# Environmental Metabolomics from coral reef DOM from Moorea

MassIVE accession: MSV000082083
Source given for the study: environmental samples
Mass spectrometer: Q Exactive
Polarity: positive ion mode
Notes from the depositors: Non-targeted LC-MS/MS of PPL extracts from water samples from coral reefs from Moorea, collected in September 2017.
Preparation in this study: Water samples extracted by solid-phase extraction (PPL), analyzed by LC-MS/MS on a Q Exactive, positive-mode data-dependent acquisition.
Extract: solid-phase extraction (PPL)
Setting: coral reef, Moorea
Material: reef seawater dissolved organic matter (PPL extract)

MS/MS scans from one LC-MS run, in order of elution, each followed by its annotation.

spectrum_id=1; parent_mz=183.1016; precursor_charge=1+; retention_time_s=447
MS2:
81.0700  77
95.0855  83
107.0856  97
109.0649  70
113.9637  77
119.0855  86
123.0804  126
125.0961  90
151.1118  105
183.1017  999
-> Composition C10H15O3+; not identified further.
Fragment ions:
- m/z 81.0700 C6H9+ (loss of C4H6O3)
- m/z 95.0855 C7H11+ (loss of C3H4O3)
- m/z 107.0856 C8H11+ (loss of C2H4O3)
- m/z 109.0649 C7H9O+ (loss of C3H6O2)
- m/z 119.0855 C9H11+ (loss of CH2O2 + H2O)
- m/z 123.0804 C8H11O+ (loss of C2H4O2)
- m/z 125.0961 C8H13O+ (loss of C2H2O2)
- m/z 183.1017 C10H15O3+ precursor

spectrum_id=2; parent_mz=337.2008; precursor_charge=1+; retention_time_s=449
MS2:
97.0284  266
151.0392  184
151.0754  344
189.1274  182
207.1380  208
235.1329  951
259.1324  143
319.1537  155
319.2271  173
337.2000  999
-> Composition C19H29O5+; not identified further.
Fragment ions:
- m/z 97.0284 C5H5O2+
- m/z 151.0392 C8H7O3+ (loss of C11H22O2)
- m/z 151.0754 C9H11O2+ (loss of C10H18O3)
- m/z 189.1274 C13H17O+ (loss of C6H12O4)
- m/z 207.1380 C13H19O2+ (loss of C6H10O3)
- m/z 235.1329 C14H19O3+ (loss of C5H10O2)
- m/z 259.1324 C16H19O3+ (loss of C3H10O2)
- m/z 337.2000 C19H29O5+ precursor

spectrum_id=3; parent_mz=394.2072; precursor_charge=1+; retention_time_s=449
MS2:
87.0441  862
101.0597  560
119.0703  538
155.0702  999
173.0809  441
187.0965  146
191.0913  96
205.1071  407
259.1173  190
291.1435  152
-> Likely formula C17H28O9 ([M+NH4]+, ion C17H32NO9+). Class: Carboxylic acids and derivatives.
Fragment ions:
- m/z 87.0441 C4H7O2+
- m/z 101.0597 C5H9O2+
- m/z 119.0703 C5H11O3+
- m/z 155.0702 C8H11O3+
- m/z 173.0809 C8H13O4+
- m/z 187.0965 C9H15O4+
- m/z 191.0913 C8H15O5+
- m/z 205.1071 C9H17O5+ (loss of C8H15NO4)
- m/z 259.1173 C12H19O6+ (loss of C5H13NO3)
- m/z 291.1435 C13H23O7+ (loss of C4H9NO2)

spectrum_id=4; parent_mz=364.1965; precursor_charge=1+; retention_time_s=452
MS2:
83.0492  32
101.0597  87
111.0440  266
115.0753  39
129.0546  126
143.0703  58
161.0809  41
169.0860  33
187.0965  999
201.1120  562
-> Likely formula C16H26O8 ([M+NH4]+, ion C16H30NO8+). Class: Carboxylic acids and derivatives.
Fragment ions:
- m/z 101.0597 C5H9O2+
- m/z 111.0440 C6H7O2+
- m/z 129.0546 C6H9O3+
- m/z 143.0703 C7H11O3+
- m/z 161.0809 C7H13O4+
- m/z 187.0965 C9H15O4+ (loss of C7H15NO4)
- m/z 201.1120 C10H17O4+ (loss of C6H13NO4)

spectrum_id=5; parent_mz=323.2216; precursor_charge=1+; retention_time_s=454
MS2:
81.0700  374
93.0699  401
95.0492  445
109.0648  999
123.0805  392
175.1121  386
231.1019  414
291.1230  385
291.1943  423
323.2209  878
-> Composition C19H31O4+; not identified further.
Fragment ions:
- m/z 81.0700 C6H9+
- m/z 93.0699 C7H9+
- m/z 95.0492 C6H7O+
- m/z 109.0648 C7H9O+
- m/z 123.0805 C8H11O+
- m/z 175.1121 C12H15O+ (loss of C7H16O3)
- m/z 323.2209 C19H31O4+ precursor

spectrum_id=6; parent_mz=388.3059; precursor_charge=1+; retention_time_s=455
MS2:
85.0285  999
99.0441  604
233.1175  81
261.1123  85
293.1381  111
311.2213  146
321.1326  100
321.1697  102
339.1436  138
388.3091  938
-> Level 3: CAR 14:0;O | C21H41NO5 | [M+H]+.
Fragment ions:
- m/z 85.0285 C4H5O2+
- m/z 99.0441 C5H7O2+
- m/z 311.2213 C18H31O4+ (loss of C3H11NO)
- m/z 388.3091 C21H42NO5+ precursor

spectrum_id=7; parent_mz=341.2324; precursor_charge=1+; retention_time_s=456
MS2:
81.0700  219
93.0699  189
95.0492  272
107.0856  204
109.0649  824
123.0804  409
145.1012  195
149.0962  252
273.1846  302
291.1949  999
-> Composition C19H33O5+; not identified further.
Fragment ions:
- m/z 81.0700 C6H9+
- m/z 93.0699 C7H9+
- m/z 95.0492 C6H7O+
- m/z 107.0856 C8H11+
- m/z 109.0649 C7H9O+
- m/z 123.0804 C8H11O+
- m/z 145.1012 C11H13+ (loss of C8H20O5)
- m/z 149.0962 C10H13O+ (loss of C9H20O4)
- m/z 273.1846 C18H25O2+ (loss of CH8O3)
- m/z 291.1949 C18H27O3+ (loss of CH6O2)

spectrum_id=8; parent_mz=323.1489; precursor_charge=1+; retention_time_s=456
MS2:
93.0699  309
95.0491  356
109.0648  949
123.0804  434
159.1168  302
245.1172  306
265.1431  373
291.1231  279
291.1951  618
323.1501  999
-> Composition C17H23O6+; not identified further.
Fragment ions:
- m/z 93.0699 C7H9+
- m/z 95.0491 C6H7O+
- m/z 109.0648 C7H9O+
- m/z 123.0804 C8H11O+
- m/z 159.1168 C12H15+ (loss of C5H8O6)
- m/z 245.1172 C15H17O3+ (loss of C2H6O3)
- m/z 265.1431 C15H21O4+ (loss of C2H2O2)
- m/z 291.1231 C16H19O5+ (loss of CH4O)
- m/z 323.1501 C17H23O6+ precursor

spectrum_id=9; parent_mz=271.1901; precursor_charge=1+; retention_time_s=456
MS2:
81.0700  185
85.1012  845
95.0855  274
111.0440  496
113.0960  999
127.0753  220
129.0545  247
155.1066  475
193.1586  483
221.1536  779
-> Likely formula C15H26O4 ([M+H]+, ion C15H27O4+).
Fragment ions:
- m/z 81.0700 C6H9+ (loss of C9H18O4)
- m/z 85.1012 C6H13+ (loss of C9H14O4)
- m/z 95.0855 C7H11+ (loss of C8H16O4)
- m/z 111.0440 C6H7O2+ (loss of C9H20O2)
- m/z 113.0960 C7H13O+ (loss of C8H14O3)
- m/z 127.0753 C7H11O2+ (loss of C8H16O2)
- m/z 129.0545 C6H9O3+ (loss of C9H18O)
- m/z 155.1066 C9H15O2+ (loss of C6H12O2)
- m/z 193.1586 C13H21O+ (loss of C2H6O3)
- m/z 221.1536 C14H21O2+ (loss of CH6O2)

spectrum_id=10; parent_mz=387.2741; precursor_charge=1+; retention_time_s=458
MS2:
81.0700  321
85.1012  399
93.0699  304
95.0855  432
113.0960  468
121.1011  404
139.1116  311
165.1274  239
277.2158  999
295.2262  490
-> Composition C21H39O6+; not identified further.
Fragment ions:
- m/z 81.0700 C6H9+
- m/z 85.1012 C6H13+
- m/z 93.0699 C7H9+
- m/z 95.0855 C7H11+
- m/z 113.0960 C7H13O+
- m/z 121.1011 C9H13+
- m/z 139.1116 C9H15O+
- m/z 165.1274 C11H17O+
- m/z 277.2158 C18H29O2+ (loss of C3H10O4)
- m/z 295.2262 C18H31O3+ (loss of C3H8O3)

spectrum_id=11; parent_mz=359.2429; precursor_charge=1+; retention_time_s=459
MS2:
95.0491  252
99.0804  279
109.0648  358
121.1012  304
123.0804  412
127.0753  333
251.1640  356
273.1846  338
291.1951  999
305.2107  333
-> Likely formula C19H34O6 ([M+H]+, ion C19H35O6+).
Fragment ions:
- m/z 95.0491 C6H7O+
- m/z 99.0804 C6H11O+
- m/z 109.0648 C7H9O+
- m/z 121.1012 C9H13+
- m/z 123.0804 C8H11O+
- m/z 127.0753 C7H11O2+
- m/z 273.1846 C18H25O2+ (loss of CH10O4)
- m/z 291.1951 C18H27O3+ (loss of CH8O3)
- m/z 305.2107 C19H29O3+ (loss of 3 H2O)

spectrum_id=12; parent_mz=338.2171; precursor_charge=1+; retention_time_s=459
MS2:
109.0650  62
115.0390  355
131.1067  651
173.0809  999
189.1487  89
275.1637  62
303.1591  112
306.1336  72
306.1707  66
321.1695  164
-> Likely formula C15H28O7 ([M+NH4]+, ion C15H32NO7+).
Fragment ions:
- m/z 109.0650 C7H9O+
- m/z 115.0390 C5H7O3+
- m/z 131.1067 C7H15O2+
- m/z 173.0809 C8H13O4+ (loss of C7H19NO3)
- m/z 189.1487 C10H21O3+ (loss of C5H11NO4)
